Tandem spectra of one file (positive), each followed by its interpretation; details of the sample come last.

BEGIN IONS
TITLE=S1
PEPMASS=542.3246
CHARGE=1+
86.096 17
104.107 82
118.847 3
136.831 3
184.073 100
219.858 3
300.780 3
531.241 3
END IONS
[M+H]+ of LPC 20:5, C28H48NO7P (rule-based lipid annotation). Double-bond position and branching are not determined. It comes off at 311 s.
Peak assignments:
- 184.073 C5H15NO4P+
- 104.107 C5H14NO+
- 86.096 C5H12N+

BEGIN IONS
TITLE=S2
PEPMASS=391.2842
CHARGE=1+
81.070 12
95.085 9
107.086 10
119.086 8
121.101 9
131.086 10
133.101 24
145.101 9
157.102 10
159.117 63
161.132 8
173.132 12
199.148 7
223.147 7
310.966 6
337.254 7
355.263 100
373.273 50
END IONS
The ion is C24H39O4+. It comes off at 314 s.
Peak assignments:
- 373.273 C24H37O3+ loss of H2O
- 355.263 C24H35O2+ loss of 2 H2O
- 337.254 C24H33O+ loss of 3 H2O
- 199.148 C15H19+ loss of C9H20O4
- 173.132 C13H17+
- 161.132 C12H17+
- 159.117 C12H15+
- 157.102 C12H13+
- 145.101 C11H13+
- 133.101 C10H13+
- 131.086 C10H11+
- 121.101 C9H13+
- 119.086 C9H11+
- 107.086 C8H11+
- 95.085 C7H11+
- 81.070 C6H9+

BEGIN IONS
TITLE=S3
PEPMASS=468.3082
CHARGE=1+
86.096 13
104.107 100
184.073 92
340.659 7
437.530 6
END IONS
[M+H]+ of LPC 14:0, C22H46NO7P (rule-based lipid annotation). Branching and the place of the chain on the backbone are not determined. It comes off at 338 s.
Peak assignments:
- 184.073 C5H15NO4P+
- 104.107 C5H14NO+
- 86.096 C5H12N+

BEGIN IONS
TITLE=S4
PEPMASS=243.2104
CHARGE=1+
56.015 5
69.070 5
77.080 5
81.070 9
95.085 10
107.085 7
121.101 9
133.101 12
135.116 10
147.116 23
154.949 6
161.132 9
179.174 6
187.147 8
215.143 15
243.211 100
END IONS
The ion is C18H27+. It comes off at 340 s.
Peak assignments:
- 243.211 C18H27+ precursor
- 187.147 C14H19+ loss of C4H8
- 161.132 C12H17+ loss of C6H10
- 147.116 C11H15+ loss of C7H12
- 135.116 C10H15+ loss of C8H12
- 133.101 C10H13+ loss of C8H14
- 121.101 C9H13+ loss of C9H14
- 107.085 C8H11+ loss of C10H16
- 95.085 C7H11+ loss of C11H16
- 81.070 C6H9+ loss of C12H18
- 69.070 C5H9+ loss of C13H18

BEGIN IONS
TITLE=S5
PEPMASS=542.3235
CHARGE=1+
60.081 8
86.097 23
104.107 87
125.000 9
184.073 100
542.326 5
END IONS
LPC 20:5, C28H48NO7P, [M+H]+; lysophosphatidylcholine by its class-specific fragments. The chain is known only by its carbons and double bonds. It comes off at 345 s.
Peak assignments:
- 542.326 C28H49NO7P+ precursor
- 184.073 C5H15NO4P+
- 125.000 C2H6O4P+
- 104.107 C5H14NO+
- 86.097 C5H12N+
- 60.081 C3H10N+

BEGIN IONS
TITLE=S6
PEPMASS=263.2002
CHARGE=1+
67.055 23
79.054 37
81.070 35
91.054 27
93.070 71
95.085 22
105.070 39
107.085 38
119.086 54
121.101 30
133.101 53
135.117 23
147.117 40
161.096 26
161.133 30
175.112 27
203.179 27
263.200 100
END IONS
The ion is C17H27O2+. It comes off at 347 s.
Peak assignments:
- 263.200 C17H27O2+ precursor
- 203.179 C15H23+ loss of C2H4O2
- 175.112 C12H15O+ loss of C5H12O
- 161.133 C12H17+ loss of C5H10O2
- 161.096 C11H13O+ loss of C6H14O
- 147.117 C11H15+ loss of C6H12O2
- 135.117 C10H15+ loss of C7H12O2
- 133.101 C10H13+ loss of C7H14O2
- 121.101 C9H13+ loss of C8H14O2
- 119.086 C9H11+ loss of C8H16O2
- 107.085 C8H11+ loss of C9H16O2
- 105.070 C8H9+ loss of C9H18O2
- 95.085 C7H11+ loss of C10H16O2
- 93.070 C7H9+ loss of C10H18O2
- 91.054 C7H7+ loss of C10H20O2
- 81.070 C6H9+ loss of C11H18O2
- 79.054 C6H7+ loss of C11H20O2
- 67.055 C5H7+ loss of C12H20O2

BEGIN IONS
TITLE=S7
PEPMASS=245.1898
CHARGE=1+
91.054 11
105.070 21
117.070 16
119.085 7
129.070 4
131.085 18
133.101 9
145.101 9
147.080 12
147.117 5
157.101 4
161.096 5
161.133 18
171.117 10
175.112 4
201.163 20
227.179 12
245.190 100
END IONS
The ion is C17H25O+. It comes off at 348 s.
Peak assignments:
- 245.190 C17H25O+ precursor
- 227.179 C17H23+ loss of H2O
- 201.163 C15H21+ loss of C2H4O
- 175.112 C12H15O+ loss of C5H10
- 171.117 C13H15+ loss of C4H10O
- 161.133 C12H17+ loss of C5H8O
- 161.096 C11H13O+ loss of C6H12
- 157.101 C12H13+ loss of C5H12O
- 147.117 C11H15+ loss of C6H10O
- 147.080 C10H11O+ loss of C7H14
- 145.101 C11H13+ loss of C6H12O
- 133.101 C10H13+ loss of C7H12O
- 131.085 C10H11+ loss of C7H14O
- 129.070 C10H9+ loss of C7H16O
- 119.085 C9H11+ loss of C8H14O
- 117.070 C9H9+ loss of C8H16O
- 105.070 C8H9+ loss of C9H16O
- 91.054 C7H7+ loss of C10H18O

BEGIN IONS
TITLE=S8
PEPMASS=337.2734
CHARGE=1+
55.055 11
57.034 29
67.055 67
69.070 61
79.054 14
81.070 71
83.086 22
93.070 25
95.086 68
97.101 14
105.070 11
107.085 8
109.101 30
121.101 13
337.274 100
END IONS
The ion is C21H37O3+. It comes off at 354 s.
Peak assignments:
- 337.274 C21H37O3+ precursor
- 121.101 C9H13+
- 109.101 C8H13+
- 107.085 C8H11+
- 105.070 C8H9+
- 97.101 C7H13+
- 95.086 C7H11+
- 93.070 C7H9+
- 83.086 C6H11+
- 81.070 C6H9+
- 79.054 C6H7+
- 69.070 C5H9+
- 67.055 C5H7+
- 57.034 C3H5O+
- 55.055 C4H7+

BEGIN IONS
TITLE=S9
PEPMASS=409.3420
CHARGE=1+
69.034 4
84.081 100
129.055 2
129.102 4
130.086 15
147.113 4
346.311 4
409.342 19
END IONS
Ion C24H45N2O3+, likely [M+H]+ of C24H44N2O3; structure open. It comes off at 358 s.
Peak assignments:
- 409.342 C24H45N2O3+ precursor
- 346.311 C23H40NO+ loss of CH5NO2
- 147.113 C6H15N2O2+
- 130.086 C6H12NO2+
- 84.081 C5H10N+
- 69.034 C4H5O+

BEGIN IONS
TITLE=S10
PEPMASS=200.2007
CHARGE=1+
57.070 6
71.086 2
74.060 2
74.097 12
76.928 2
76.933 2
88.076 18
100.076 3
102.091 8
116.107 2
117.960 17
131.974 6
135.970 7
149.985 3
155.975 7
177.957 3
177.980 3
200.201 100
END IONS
Ion C12H26NO+, likely [M+H]+ of C12H25NO; structure open. It comes off at 360 s.
Peak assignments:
- 200.201 C12H26NO+ precursor
- 116.107 C6H14NO+ loss of C6H12
- 102.091 C5H12NO+ loss of C7H14
- 100.076 C5H10NO+ loss of C7H16
- 88.076 C4H10NO+ loss of C8H16
- 74.097 C4H12N+ loss of C8H14O
- 74.060 C3H8NO+ loss of C9H18
- 71.086 C5H11+ loss of C7H15NO
- 57.070 C4H9+ loss of C8H17NO
Candidates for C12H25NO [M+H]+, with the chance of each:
- 9% N,N-diethyloctanamide, CCCCCCCC(=O)N(CC)CC
- 7% Dodecanamide, CCCCCCCCCCCC(N)=O
- 84% something else

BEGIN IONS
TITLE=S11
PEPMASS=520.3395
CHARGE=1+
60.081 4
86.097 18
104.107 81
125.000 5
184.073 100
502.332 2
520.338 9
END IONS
LPC 18:2, C26H50NO7P, [M+H]+; lysophosphatidylcholine by its class-specific fragments. It comes off at 363 s.
Peak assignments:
- 520.338 C26H51NO7P+ precursor
- 184.073 C5H15NO4P+
- 125.000 C2H6O4P+
- 104.107 C5H14NO+
- 86.097 C5H12N+

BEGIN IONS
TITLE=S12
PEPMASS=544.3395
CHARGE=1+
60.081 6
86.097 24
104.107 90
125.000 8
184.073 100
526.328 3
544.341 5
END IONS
lysophosphatidylcholine; LPC 20:4; C28H50NO7P; [M+H]+. It comes off at 363 s.
Peak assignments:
- 544.341 C28H51NO7P+ precursor
- 184.073 C5H15NO4P+
- 125.000 C2H6O4P+
- 104.107 C5H14NO+
- 86.097 C5H12N+
- 60.081 C3H10N+

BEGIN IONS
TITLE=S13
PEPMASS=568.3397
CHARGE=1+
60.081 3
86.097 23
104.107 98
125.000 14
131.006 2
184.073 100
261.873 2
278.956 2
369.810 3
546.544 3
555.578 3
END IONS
LPC 22:6, C30H50NO7P, [M+H]+; lysophosphatidylcholine by its class-specific fragments. It comes off at 363 s.
Peak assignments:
- 184.073 C5H15NO4P+
- 125.000 C2H6O4P+
- 104.107 C5H14NO+
- 86.097 C5H12N+

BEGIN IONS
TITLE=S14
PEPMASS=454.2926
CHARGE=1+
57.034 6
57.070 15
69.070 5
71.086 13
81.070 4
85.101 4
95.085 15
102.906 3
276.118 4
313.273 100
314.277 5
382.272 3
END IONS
Fragments are those of a lysophosphatidylethanolamine. Mass fits LPE 16:0, C21H44NO7P, as [M+H]+. It comes off at 365 s.
Peak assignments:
- 313.273 C19H37O3+ loss of C2H8NO4P
- 95.085 C7H11+
- 81.070 C6H9+
- 71.086 C5H11+
- 69.070 C5H9+
- 57.070 C4H9+
- 57.034 C3H5O+

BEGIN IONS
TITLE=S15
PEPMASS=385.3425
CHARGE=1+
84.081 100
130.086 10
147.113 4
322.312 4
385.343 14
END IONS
Ion C22H45N2O3+, likely [M+H]+ of C22H44N2O3; structure open. Likely class: Carboxylic acids and derivatives. It comes off at 369 s.
Peak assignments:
- 385.343 C22H45N2O3+ precursor
- 130.086 C6H12NO2+
- 84.081 C5H10N+
Candidates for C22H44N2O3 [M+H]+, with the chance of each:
- 18% 2-amino-6-(hexadecanoylamino)hexanoic acid, CCCCCCCCCCCCCCCC(=O)NCCCCC(N)C(=O)O
- 12% Lys-C16:0, CCCCCCCCCCCCCCCC(=O)NC(CCCCN)C(=O)O
- 70% something else

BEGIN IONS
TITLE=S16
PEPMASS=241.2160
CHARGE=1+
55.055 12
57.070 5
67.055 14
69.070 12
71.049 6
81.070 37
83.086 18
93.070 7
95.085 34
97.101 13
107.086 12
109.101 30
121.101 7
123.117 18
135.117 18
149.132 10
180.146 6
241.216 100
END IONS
The ion is C15H29O2+. It comes off at 376 s.
Peak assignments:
- 241.216 C15H29O2+ precursor
- 123.117 C9H15+ loss of C6H14O2
- 121.101 C9H13+ loss of C6H16O2
- 109.101 C8H13+ loss of C7H16O2
- 107.086 C8H11+ loss of C7H18O2
- 97.101 C7H13+ loss of C8H16O2
- 95.085 C7H11+ loss of C8H18O2
- 93.070 C7H9+ loss of C8H20O2
- 83.086 C6H11+ loss of C9H18O2
- 81.070 C6H9+ loss of C9H20O2
- 71.049 C4H7O+ loss of C11H22O
- 69.070 C5H9+ loss of C10H20O2
- 67.055 C5H7+ loss of C10H22O2
- 57.070 C4H9+ loss of C11H20O2
- 55.055 C4H7+ loss of C11H22O2

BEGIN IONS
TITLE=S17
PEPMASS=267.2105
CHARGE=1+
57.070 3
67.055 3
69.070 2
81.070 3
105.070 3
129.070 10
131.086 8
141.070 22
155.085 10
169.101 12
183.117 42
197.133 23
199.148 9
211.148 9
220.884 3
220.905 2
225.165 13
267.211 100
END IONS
The ion is C20H27+. It comes off at 396 s.
Peak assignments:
- 267.211 C20H27+ precursor
- 225.165 C17H21+ loss of C3H6
- 211.148 C16H19+ loss of C4H8
- 199.148 C15H19+ loss of C5H8
- 197.133 C15H17+ loss of C5H10
- 183.117 C14H15+ loss of C6H12
- 169.101 C13H13+ loss of C7H14
- 155.085 C12H11+ loss of C8H16
- 141.070 C11H9+ loss of C9H18
- 131.086 C10H11+ loss of C10H16
- 129.070 C10H9+ loss of C10H18
- 105.070 C8H9+ loss of C12H18
- 81.070 C6H9+ loss of C14H18
- 69.070 C5H9+ loss of C15H18
- 67.055 C5H7+
- 57.070 C4H9+
Candidates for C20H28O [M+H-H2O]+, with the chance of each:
- 22% Dehydroabietal, CC(C)c1ccc2c(c1)CCC1C(C)(C=O)CCCC21C
- 78% something else

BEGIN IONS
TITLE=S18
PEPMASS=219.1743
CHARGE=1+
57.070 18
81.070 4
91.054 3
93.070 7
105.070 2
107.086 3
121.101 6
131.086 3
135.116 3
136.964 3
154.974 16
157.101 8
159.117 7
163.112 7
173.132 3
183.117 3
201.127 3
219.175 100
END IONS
The ion is C15H23O+. It comes off at 397 s.
Peak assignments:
- 219.175 C15H23O+ precursor
- 173.132 C13H17+ loss of C2H6O
- 163.112 C11H15O+ loss of C4H8
- 159.117 C12H15+ loss of C3H8O
- 157.101 C12H13+ loss of C3H10O
- 135.116 C10H15+ loss of C5H8O
- 131.086 C10H11+ loss of C5H12O
- 121.101 C9H13+ loss of C6H10O
- 107.086 C8H11+ loss of C7H12O
- 105.070 C8H9+ loss of C7H14O
- 93.070 C7H9+ loss of C8H14O
- 91.054 C7H7+ loss of C8H16O
- 81.070 C6H9+ loss of C9H14O
- 57.070 C4H9+ loss of C11H14O
Candidates, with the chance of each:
- 24% 3,5-Di-tert-butyl-4-hydroxybenzyl alcohol, CC(C)(C)c1cc(CO)cc(C(C)(C)C)c1O as [M+H-H2O]+
- 3% 3,5-Di-tert-butylbenzaldehyde, CC(C)(C)c1cc(C=O)cc(C(C)(C)C)c1 as [M+H]+
- 73% something else

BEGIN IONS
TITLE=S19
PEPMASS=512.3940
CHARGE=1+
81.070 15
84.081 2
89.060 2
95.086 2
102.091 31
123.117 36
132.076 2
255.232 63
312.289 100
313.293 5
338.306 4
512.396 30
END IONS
Best ion formula, uncertain: C29H54NO6+. It comes off at 401 s.
Peak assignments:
- 512.396 C29H54NO6+ precursor
- 312.289 C19H38NO2+
- 255.232 C16H31O2+
- 123.117 C9H15+
- 102.091 C5H12NO+
- 81.070 C6H9+

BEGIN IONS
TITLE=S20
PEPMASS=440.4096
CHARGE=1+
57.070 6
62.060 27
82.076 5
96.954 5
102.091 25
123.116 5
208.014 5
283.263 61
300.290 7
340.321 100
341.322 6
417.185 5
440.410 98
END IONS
Ion C27H54NO3+, likely [M+H]+ of C27H53NO3; structure open. It comes off at 433 s.
Peak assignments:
- 440.410 C27H54NO3+ precursor
- 340.321 C21H42NO2+ loss of C6H12O
- 300.290 C18H38NO2+ loss of C9H16O
- 283.263 C18H35O2+ loss of C9H19NO
- 123.116 C9H15+
- 102.091 C5H12NO+
- 62.060 C2H8NO+
- 57.070 C4H9+
Candidates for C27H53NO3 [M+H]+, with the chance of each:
- 20% CCCCCCCCCCCCCCCC(=O)OCCN1C(C)(C)CC(O)CC1(C)C (in silico)
- 80% something else

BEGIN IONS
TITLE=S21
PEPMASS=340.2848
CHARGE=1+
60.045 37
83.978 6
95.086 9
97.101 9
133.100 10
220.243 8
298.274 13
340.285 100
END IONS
The ion is C20H38NO3+. It comes off at 435 s.
Peak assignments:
- 340.285 C20H38NO3+ precursor
- 298.274 C18H36NO2+ loss of C2H2O
- 133.100 C10H13+
- 97.101 C7H13+
- 95.086 C7H11+
- 60.045 C2H6NO+
Candidates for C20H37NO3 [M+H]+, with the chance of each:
- 16% N-(2,2-dihydroxyethyl)octadeca-9,12-dienamide, CCCCCC=CCC=CCCCCCCCC(=O)NCC(O)O
- 4% 7-[(1R,5S)-2-acetamido-5-hexylcyclopentyl]heptanoic acid, CCCCCCC1CCC(NC(C)=O)C1CCCCCCC(=O)O
- 80% something else

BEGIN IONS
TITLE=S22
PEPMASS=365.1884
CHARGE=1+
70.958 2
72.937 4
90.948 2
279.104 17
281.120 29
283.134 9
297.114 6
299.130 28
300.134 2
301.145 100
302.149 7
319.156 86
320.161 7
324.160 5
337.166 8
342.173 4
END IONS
Unassigned. It comes off at 453 s.

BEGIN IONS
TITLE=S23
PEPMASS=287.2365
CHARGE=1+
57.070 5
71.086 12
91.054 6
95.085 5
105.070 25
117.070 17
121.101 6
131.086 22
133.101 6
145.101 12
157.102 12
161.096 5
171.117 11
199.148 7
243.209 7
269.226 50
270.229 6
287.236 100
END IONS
The ion is C20H31O+. It comes off at 472 s.
Peak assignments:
- 287.236 C20H31O+ precursor
- 269.226 C20H29+ loss of H2O
- 199.148 C15H19+ loss of C5H12O
- 171.117 C13H15+ loss of C7H16O
- 161.096 C11H13O+ loss of C9H18
- 157.102 C12H13+ loss of C8H18O
- 145.101 C11H13+ loss of C9H18O
- 133.101 C10H13+ loss of C10H18O
- 131.086 C10H11+ loss of C10H20O
- 121.101 C9H13+ loss of C11H18O
- 117.070 C9H9+ loss of C11H22O
- 105.070 C8H9+ loss of C12H22O
- 95.085 C7H11+ loss of C13H20O
- 91.054 C7H7+ loss of C13H24O
- 71.086 C5H11+
- 57.070 C4H9+

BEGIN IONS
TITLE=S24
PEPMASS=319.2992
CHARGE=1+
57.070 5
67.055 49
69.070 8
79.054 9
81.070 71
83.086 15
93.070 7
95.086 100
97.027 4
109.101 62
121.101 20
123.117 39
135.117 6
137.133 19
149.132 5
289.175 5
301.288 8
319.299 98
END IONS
The ion is C22H39O+. Likely class: Fatty Acyls. It comes off at 517 s.
Peak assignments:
- 319.299 C22H39O+ precursor
- 301.288 C22H37+ loss of H2O
- 149.132 C11H17+ loss of C11H22O
- 137.133 C10H17+ loss of C12H22O
- 135.117 C10H15+ loss of C12H24O
- 123.117 C9H15+ loss of C13H24O
- 121.101 C9H13+ loss of C13H26O
- 109.101 C8H13+
- 95.086 C7H11+
- 93.070 C7H9+
- 83.086 C6H11+
- 81.070 C6H9+
- 79.054 C6H7+
- 69.070 C5H9+
- 67.055 C5H7+
- 57.070 C4H9+

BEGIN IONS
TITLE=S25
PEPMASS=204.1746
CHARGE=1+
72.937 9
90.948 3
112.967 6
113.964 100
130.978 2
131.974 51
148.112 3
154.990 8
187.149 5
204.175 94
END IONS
Not annotated. It comes off at 519 s.

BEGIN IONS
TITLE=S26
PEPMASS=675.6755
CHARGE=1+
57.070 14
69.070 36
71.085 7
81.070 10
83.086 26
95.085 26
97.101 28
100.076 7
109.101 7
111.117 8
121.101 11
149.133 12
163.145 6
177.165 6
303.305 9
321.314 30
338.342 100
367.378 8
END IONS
The ion is C44H87N2O2+. Likely class: Fatty Acyls. It comes off at 544 s.
Peak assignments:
- 338.342 C22H44NO+
- 321.314 C22H41O+
- 303.305 C22H39+
- 177.165 C13H21+
- 149.133 C11H17+
- 121.101 C9H13+
- 111.117 C8H15+
- 109.101 C8H13+
- 100.076 C5H10NO+
- 97.101 C7H13+
- 95.085 C7H11+
- 83.086 C6H11+
- 81.070 C6H9+
- 71.085 C5H11+
- 69.070 C5H9+
- 57.070 C4H9+

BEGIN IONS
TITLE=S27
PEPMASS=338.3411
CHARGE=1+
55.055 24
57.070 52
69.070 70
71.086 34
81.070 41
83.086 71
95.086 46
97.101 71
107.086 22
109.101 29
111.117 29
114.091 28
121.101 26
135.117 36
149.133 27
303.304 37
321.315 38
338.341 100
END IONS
The ion is C22H44NO+. May be an in-source fragment. It comes off at 545 s.
Peak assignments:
- 338.341 C22H44NO+ precursor
- 321.315 C22H41O+ loss of NH3
- 303.304 C22H39+ loss of H2O + NH3
- 149.133 C11H17+ loss of C11H27NO
- 135.117 C10H15+
- 121.101 C9H13+
- 114.091 C6H12NO+
- 111.117 C8H15+
- 109.101 C8H13+
- 107.086 C8H11+
- 97.101 C7H13+
- 95.086 C7H11+
- 83.086 C6H11+
- 81.070 C6H9+
- 71.086 C5H11+
- 69.070 C5H9+
- 57.070 C4H9+
- 55.055 C4H7+

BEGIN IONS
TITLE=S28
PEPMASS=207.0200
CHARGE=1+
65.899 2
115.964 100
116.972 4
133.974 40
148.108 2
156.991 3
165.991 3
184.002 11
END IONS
Not annotated. It comes off at 655 s.

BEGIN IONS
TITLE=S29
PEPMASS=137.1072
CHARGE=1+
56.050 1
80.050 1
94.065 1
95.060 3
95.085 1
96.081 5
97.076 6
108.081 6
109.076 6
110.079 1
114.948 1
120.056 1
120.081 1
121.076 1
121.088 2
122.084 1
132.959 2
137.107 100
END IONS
The ion is C8H13N2+. It comes off at 707 s.
Peak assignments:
- 137.107 C8H13N2+ precursor
- 122.084 C7H10N2+•
- 121.088 C8H11N+•
- 121.076 C7H9N2+ loss of CH4
- 120.081 C8H10N+ loss of NH3
- 109.076 C6H9N2+ loss of C2H4
- 108.081 C7H10N+ loss of CH3N
- 97.076 C5H9N2+ loss of C3H4
- 96.081 C6H10N+ loss of C2H3N
- 95.085 C7H11+ loss of CH2N2
- 95.060 C5H7N2+ loss of C3H6
- 94.065 C6H8N+ loss of C2H5N
- 80.050 C5H6N+ loss of C3H7N
- 56.050 C3H6N+ loss of C5H7N

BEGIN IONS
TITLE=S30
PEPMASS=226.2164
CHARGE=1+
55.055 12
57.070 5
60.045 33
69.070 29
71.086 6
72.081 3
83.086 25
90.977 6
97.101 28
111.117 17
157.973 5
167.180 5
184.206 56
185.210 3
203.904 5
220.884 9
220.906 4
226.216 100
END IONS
The ion is C14H28NO+. It comes off at 710 s.
Peak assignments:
- 226.216 C14H28NO+ precursor
- 184.206 C12H26N+ loss of C2H2O
- 167.180 C12H23+ loss of C2H5NO
- 111.117 C8H15+ loss of C6H13NO
- 97.101 C7H13+ loss of C7H15NO
- 83.086 C6H11+ loss of C8H17NO
- 72.081 C4H10N+ loss of C10H18O
- 71.086 C5H11+ loss of C9H17NO
- 69.070 C5H9+ loss of C9H19NO
- 60.045 C2H6NO+ loss of C12H22
- 57.070 C4H9+ loss of C10H19NO
- 55.055 C4H7+ loss of C10H21NO

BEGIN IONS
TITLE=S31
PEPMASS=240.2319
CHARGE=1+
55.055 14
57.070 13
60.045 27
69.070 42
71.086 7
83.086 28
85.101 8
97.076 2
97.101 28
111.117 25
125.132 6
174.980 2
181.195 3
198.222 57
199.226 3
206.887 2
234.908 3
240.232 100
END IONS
The ion is C15H30NO+. It comes off at 710 s.
Peak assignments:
- 240.232 C15H30NO+ precursor
- 198.222 C13H28N+ loss of C2H2O
- 181.195 C13H25+ loss of C2H5NO
- 125.132 C9H17+ loss of C6H13NO
- 111.117 C8H15+ loss of C7H15NO
- 97.101 C7H13+ loss of C8H17NO
- 85.101 C6H13+ loss of C9H17NO
- 83.086 C6H11+ loss of C9H19NO
- 71.086 C5H11+ loss of C10H19NO
- 69.070 C5H9+ loss of C10H21NO
- 60.045 C2H6NO+ loss of C13H24
- 57.070 C4H9+ loss of C11H21NO
- 55.055 C4H7+ loss of C11H23NO

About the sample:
Organism: Rattus norvegicus
Acquired on: Q Exactive
Preparation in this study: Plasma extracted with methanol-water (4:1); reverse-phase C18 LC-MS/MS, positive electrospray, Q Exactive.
Sample: time: day 60; method: C18 reverse phase, positive mode, Q Exactive; latitude and longitude as deposited: 40.10 N, 102.50 W; extract: methanol-water (4:1); material: blood plasma; light cycle: circadian disruption; strain: Sprague-Dawley; treatment: prebiotic diet
Title: ONR Primary - Rat - plasma
